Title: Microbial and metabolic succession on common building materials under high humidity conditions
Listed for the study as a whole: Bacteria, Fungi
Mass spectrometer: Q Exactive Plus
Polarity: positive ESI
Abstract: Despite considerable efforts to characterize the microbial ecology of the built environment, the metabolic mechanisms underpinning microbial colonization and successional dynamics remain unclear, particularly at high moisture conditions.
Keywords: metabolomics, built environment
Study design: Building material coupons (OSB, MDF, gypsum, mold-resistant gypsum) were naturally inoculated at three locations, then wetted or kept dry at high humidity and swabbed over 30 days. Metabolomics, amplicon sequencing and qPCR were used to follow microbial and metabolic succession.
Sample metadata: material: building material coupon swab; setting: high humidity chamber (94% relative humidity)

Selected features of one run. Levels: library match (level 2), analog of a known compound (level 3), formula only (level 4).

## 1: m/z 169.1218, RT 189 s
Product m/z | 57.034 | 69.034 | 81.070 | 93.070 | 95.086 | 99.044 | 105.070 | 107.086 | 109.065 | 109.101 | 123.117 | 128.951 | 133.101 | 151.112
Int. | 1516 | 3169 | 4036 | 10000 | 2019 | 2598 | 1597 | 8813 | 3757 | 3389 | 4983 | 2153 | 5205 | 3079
Likely formula C10H16O2 ([M+H]+, ion C10H17O2+). Estimated probability 0.94.

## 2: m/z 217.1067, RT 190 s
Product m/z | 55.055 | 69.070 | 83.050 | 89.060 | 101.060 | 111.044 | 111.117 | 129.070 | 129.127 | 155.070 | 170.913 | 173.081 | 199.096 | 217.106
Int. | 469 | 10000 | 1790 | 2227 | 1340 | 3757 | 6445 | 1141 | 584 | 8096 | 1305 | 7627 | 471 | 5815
The ion is C10H17O5+. Estimated probability 0.93.

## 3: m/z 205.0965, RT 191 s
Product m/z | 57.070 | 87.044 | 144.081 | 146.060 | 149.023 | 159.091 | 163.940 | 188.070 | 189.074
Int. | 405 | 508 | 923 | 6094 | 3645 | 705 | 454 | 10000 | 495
Level 2: Tryptophan | C11H12N2O2 | [M+H]+ | NC(Cc1c[nH]c2ccccc12)C(=O)O The isomer O=C(O)CNCc1c[nH]c2ccccc12 fits about as well. Class: Organoheterocyclic compounds / Indoles and derivatives.

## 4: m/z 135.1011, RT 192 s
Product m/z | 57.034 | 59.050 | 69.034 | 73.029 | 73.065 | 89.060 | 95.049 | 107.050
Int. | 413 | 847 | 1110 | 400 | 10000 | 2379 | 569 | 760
The ion is C6H15O3+. Likely class: Organooxygen compounds. Estimated probability 1.00.

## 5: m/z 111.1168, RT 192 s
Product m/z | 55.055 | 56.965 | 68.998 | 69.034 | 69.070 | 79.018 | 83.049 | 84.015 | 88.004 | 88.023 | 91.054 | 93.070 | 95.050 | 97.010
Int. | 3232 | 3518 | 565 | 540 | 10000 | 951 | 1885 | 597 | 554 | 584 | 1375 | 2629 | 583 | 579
The ion is C8H15+. Estimated probability 1.00.

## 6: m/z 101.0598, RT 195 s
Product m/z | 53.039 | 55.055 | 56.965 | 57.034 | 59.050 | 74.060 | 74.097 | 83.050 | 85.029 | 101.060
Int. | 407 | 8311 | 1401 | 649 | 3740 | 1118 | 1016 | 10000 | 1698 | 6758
Likely formula C5H8O2 ([M+H]+, ion C5H9O2+). Estimated probability 0.99.
Ranked candidates for C5H8O2 [M+H]+: Acetylacetone, CC(=O)CC(C)=O 0.35; 4-Oxopentanal, CC(=O)CCC=O 0.10; Glutaraldehyde, O=CCCCC=O 0.09; other 0.46

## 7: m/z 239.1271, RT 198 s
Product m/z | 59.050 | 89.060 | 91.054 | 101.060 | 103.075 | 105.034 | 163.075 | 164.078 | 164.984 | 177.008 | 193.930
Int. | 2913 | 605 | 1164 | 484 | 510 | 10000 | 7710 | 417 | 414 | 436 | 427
Likely formula C13H18O4 ([M+H]+, ion C13H19O4+). Estimated probability 0.98.
Ranked candidates for C13H18O4 [M+H]+: 2-[2-(2-methoxyethoxy)ethoxy]-1-phenylethanone, COCCOCCOCC(=O)c1ccccc1 0.14; 1-(2-hydroxypropoxy)propan-2-yl benzoate, CC(O)COCC(C)OC(=O)c1ccccc1 0.09; other 0.77

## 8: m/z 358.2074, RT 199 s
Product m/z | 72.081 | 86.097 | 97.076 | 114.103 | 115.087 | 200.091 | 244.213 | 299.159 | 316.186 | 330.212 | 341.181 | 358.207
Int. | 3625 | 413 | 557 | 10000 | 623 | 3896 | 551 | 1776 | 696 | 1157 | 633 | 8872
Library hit: 3-[[(2S)-1-(4-carbamimidamidobutylamino)-4-methyl-1-oxopentan-2-yl]carbamoyl]oxirane-2-carboxylic acid; C15H27N5O5; [M+H]+; CC(C)CC(N=C(O)C1OC1C(=O)O)C(O)=NCCCCNC(=N)N. Compound class: Organoheterocyclic compounds > Epoxides.

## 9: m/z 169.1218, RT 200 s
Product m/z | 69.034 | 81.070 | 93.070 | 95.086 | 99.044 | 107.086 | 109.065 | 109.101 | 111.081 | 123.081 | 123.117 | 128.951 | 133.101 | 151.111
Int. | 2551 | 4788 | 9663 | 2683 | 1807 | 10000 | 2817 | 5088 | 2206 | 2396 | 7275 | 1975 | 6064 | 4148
The ion is C10H17O2+. Estimated probability 1.00.

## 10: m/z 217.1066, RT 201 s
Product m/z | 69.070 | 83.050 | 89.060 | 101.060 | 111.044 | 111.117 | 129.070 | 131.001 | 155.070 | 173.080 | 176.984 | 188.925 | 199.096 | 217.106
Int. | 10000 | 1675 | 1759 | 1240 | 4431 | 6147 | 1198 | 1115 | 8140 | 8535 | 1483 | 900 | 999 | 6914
Likely formula C10H16O5 ([M+H]+, ion C10H17O5+). Estimated probability 0.87.
Ranked candidates: Lactone G (AA-DEG), O=C1CCCCC(=O)OCCOCCO1 as [M+H]+ 0.30; bis(2-hydroxyethyl) hexanedioate, O=C(CCCCC(=O)OCCO)OCCO as [M+H-H2O]+ 0.10; 6-[2-(2-hydroxyethoxy)ethoxy]-6-oxohexanoic acid, O=C(O)CCCCC(=O)OCCOCCO as [M+H-H2O]+ 0.03; other 0.57

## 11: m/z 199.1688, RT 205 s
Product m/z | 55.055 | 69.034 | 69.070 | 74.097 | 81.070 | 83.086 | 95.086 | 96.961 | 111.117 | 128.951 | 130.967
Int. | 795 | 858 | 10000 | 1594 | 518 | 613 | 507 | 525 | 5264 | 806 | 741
The ion is C12H23O2+. Estimated probability 1.00.

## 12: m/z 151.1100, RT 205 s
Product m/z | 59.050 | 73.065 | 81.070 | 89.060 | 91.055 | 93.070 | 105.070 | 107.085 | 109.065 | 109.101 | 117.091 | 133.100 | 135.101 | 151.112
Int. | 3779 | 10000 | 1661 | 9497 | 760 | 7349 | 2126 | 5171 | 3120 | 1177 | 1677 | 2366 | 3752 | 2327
The ion is C10H15O+. Estimated probability 0.92.

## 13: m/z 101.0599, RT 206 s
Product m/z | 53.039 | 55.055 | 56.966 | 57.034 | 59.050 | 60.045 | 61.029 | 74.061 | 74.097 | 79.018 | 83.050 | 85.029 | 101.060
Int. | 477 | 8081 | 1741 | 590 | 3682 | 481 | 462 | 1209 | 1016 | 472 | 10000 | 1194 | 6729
Likely formula C5H8O2 ([M+H]+, ion C5H9O2+). Estimated probability 0.99.
Ranked candidates for C5H8O2 [M+H]+: Acetylacetone, CC(=O)CC(C)=O 0.35; 4-Oxopentanal, CC(=O)CCC=O 0.10; Glutaraldehyde, O=CCCCC=O 0.09; other 0.46

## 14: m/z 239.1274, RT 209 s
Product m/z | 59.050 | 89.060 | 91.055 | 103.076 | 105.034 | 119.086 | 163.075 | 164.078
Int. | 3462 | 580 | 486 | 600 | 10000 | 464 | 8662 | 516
Likely formula C13H18O4 ([M+H]+, ion C13H19O4+). Estimated probability 0.99.
Ranked candidates for C13H18O4 [M+H]+: 2-[2-(2-methoxyethoxy)ethoxy]-1-phenylethanone, COCCOCCOCC(=O)c1ccccc1 0.14; 1-(2-hydroxypropoxy)propan-2-yl benzoate, CC(O)COCC(C)OC(=O)c1ccccc1 0.09; other 0.77

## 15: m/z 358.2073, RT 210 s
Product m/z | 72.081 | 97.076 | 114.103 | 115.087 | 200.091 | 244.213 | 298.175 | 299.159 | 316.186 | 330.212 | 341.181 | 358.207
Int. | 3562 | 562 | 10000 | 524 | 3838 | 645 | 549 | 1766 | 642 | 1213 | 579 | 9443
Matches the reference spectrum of 3-[[(2S)-1-(4-carbamimidamidobutylamino)-4-methyl-1-oxopentan-2-yl]carbamoyl]oxirane-2-carboxylic acid. Formula C15H27N5O5, ion [M+H]+, structure CC(C)CC(N=C(O)C1OC1C(=O)O)C(O)=NCCCCNC(=N)N. Compound class: Epoxides.

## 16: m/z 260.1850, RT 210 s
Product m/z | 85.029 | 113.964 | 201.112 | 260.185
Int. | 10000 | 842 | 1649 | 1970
The ion is C13H26NO4+. Estimated probability 0.93.

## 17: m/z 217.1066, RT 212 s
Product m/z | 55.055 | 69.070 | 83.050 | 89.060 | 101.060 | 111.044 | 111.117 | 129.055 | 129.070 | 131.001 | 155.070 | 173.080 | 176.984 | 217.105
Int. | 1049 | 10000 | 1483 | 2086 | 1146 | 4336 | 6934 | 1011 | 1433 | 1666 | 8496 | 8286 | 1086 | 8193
Unknown.

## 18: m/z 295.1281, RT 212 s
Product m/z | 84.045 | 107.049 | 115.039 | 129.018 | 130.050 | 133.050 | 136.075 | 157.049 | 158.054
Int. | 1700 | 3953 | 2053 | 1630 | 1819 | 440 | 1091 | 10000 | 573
Likely formula C14H18N2O5 ([M+H]+, ion C14H19N2O5+). Estimated probability 0.94.
Ranked candidates for C14H18N2O5 [M+H]+: NC(CCC(=O)NC(CC(=O)O)c1ccccc1)C(=O)O 0.29; Glutamylphenylalanine, NC(CCC(=O)NC(Cc1ccccc1)C(=O)O)C(=O)O 0.06; other 0.65

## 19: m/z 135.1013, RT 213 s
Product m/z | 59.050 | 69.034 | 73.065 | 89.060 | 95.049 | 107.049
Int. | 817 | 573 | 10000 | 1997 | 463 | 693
The ion is C6H15O3+. Likely class: Organooxygen compounds. Estimated probability 1.00.

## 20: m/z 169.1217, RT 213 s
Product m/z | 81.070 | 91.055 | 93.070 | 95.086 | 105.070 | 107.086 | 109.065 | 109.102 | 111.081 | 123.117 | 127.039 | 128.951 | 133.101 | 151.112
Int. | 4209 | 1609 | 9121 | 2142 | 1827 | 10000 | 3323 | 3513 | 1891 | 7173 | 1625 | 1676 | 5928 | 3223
Likely formula C10H16O2 ([M+H]+, ion C10H17O2+). Estimated probability 0.96.

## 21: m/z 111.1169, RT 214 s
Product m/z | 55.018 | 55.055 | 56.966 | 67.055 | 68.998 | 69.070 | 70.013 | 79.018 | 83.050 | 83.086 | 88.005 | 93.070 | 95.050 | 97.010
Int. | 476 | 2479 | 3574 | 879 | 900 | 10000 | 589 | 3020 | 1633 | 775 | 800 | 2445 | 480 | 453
The ion is C8H15+. Estimated probability 1.00.

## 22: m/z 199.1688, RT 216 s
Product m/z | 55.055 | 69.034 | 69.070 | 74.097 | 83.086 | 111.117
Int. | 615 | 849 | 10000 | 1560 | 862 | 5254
The ion is C12H23O2+. Estimated probability 1.00.

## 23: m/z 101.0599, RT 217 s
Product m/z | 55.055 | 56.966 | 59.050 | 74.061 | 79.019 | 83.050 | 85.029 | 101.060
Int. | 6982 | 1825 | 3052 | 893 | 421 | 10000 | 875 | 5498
Likely formula C5H8O2 ([M+H]+, ion C5H9O2+). Estimated probability 0.99.
Ranked candidates for C5H8O2 [M+H]+: Acetylacetone, CC(=O)CC(C)=O 0.35; 4-Oxopentanal, CC(=O)CCC=O 0.10; Glutaraldehyde, O=CCCCC=O 0.09; other 0.46

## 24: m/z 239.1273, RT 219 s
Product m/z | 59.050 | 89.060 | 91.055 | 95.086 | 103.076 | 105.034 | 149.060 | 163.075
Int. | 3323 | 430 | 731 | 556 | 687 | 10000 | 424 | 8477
Likely formula C13H18O4 ([M+H]+, ion C13H19O4+). Estimated probability 0.99.
Ranked candidates for C13H18O4 [M+H]+: 2-[2-(2-methoxyethoxy)ethoxy]-1-phenylethanone, COCCOCCOCC(=O)c1ccccc1 0.14; 1-(2-hydroxypropoxy)propan-2-yl benzoate, CC(O)COCC(C)OC(=O)c1ccccc1 0.09; other 0.77

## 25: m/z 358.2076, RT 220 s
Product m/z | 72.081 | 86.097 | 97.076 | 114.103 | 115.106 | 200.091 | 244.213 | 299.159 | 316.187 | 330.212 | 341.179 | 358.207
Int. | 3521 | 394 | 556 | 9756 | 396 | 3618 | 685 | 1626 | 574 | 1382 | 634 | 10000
3-[[(2S)-1-(4-carbamimidamidobutylamino)-4-methyl-1-oxopentan-2-yl]carbamoyl]oxirane-2-carboxylic acid, C15H27N5O5, [M+H]+, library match (level 2). SMILES CC(C)CC(N=C(O)C1OC1C(=O)O)C(O)=NCCCCNC(=N)N Stereochemistry is not determined. Class: Organoheterocyclic compounds / Epoxides.

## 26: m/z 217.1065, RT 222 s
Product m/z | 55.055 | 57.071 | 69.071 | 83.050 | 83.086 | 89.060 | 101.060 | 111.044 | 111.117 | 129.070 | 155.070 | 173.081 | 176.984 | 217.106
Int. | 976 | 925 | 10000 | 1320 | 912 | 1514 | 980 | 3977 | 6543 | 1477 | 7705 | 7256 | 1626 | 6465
Likely formula C10H16O5 ([M+H]+, ion C10H17O5+). Estimated probability 0.88.
Ranked candidates: Lactone G (AA-DEG), O=C1CCCCC(=O)OCCOCCO1 as [M+H]+ 0.30; bis(2-hydroxyethyl) hexanedioate, O=C(CCCCC(=O)OCCO)OCCO as [M+H-H2O]+ 0.10; 6-[2-(2-hydroxyethoxy)ethoxy]-6-oxohexanoic acid, O=C(O)CCCCC(=O)OCCOCCO as [M+H-H2O]+ 0.03; other 0.57

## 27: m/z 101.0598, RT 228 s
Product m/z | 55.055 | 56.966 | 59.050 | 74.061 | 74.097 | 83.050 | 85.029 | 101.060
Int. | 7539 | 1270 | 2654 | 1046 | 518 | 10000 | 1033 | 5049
Likely formula C5H8O2 ([M+H]+, ion C5H9O2+). Estimated probability 0.99.
Ranked candidates for C5H8O2 [M+H]+: Acetylacetone, CC(=O)CC(C)=O 0.35; 4-Oxopentanal, CC(=O)CCC=O 0.10; Glutaraldehyde, O=CCCCC=O 0.09; other 0.46

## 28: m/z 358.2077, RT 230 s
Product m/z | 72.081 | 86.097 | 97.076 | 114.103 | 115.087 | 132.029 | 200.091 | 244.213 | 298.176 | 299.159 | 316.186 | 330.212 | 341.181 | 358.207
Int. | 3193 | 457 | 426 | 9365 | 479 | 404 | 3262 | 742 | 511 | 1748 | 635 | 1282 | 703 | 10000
[M+H]+ of 3-[[(2S)-1-(4-carbamimidamidobutylamino)-4-methyl-1-oxopentan-2-yl]carbamoyl]oxirane-2-carboxylic acid (C15H27N5O5); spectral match. CC(C)CC(N=C(O)C1OC1C(=O)O)C(O)=NCCCCNC(=N)N Stereochemistry is not determined. Compound class: Organoheterocyclic compounds / Epoxides.

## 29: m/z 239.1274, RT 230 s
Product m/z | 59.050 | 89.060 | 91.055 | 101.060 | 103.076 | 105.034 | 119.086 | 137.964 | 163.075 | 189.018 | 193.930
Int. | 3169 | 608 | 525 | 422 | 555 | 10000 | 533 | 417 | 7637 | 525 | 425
Likely formula C13H18O4 ([M+H]+, ion C13H19O4+). Estimated probability 0.98.
Ranked candidates for C13H18O4 [M+H]+: 2-[2-(2-methoxyethoxy)ethoxy]-1-phenylethanone, COCCOCCOCC(=O)c1ccccc1 0.14; 1-(2-hydroxypropoxy)propan-2-yl benzoate, CC(O)COCC(C)OC(=O)c1ccccc1 0.09; other 0.77

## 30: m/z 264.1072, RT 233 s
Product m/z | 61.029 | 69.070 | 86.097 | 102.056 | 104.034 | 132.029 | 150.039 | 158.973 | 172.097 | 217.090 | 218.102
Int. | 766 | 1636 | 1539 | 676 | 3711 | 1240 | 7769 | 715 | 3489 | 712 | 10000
Likely formula C10H17NO7 ([M+H]+, ion C10H18NO7+). Likely class: Carboxylic acids and derivatives. Estimated probability 1.00.
Ranked candidates for C10H17NO7 [M+H]+: CCC(C)C(NC(=O)C(O)C(O)C(=O)O)C(=O)O (in silico) 0.19; other 0.81

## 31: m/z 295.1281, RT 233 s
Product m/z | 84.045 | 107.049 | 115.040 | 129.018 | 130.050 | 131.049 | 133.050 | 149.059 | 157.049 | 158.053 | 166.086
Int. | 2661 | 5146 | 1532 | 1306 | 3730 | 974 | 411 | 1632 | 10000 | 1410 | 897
Likely formula C14H18N2O5 ([M+H]+, ion C14H19N2O5+). Estimated probability 0.95.
Ranked candidates for C14H18N2O5 [M+H]+: NC(CCC(=O)NC(CC(=O)O)c1ccccc1)C(=O)O 0.29; Glutamylphenylalanine, NC(CCC(=O)NC(Cc1ccccc1)C(=O)O)C(=O)O 0.06; other 0.65

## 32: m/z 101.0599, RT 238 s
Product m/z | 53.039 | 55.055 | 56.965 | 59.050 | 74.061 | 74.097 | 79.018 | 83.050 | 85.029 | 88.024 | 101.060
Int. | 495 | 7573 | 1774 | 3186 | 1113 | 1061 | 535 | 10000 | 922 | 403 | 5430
Likely formula C5H8O2 ([M+H]+, ion C5H9O2+). Estimated probability 0.99.
Ranked candidates for C5H8O2 [M+H]+: Acetylacetone, CC(=O)CC(C)=O 0.35; 4-Oxopentanal, CC(=O)CCC=O 0.10; Glutaraldehyde, O=CCCCC=O 0.09; other 0.46

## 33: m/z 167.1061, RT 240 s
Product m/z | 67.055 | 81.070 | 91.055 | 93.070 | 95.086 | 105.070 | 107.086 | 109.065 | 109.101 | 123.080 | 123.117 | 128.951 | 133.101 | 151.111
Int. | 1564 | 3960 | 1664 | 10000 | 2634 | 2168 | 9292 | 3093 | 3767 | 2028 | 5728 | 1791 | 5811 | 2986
Likely formula C10H14O2 ([M+H]+, ion C10H15O2+). Estimated probability 0.76.
Ranked candidates for C10H14O2 [M+H]+: Nepetalactone, CC1=COC(=O)C2C(C)CCC12 0.07; Wine lactone, CC1=CC2OC(=O)C(C)C2CC1 0.04; other 0.89
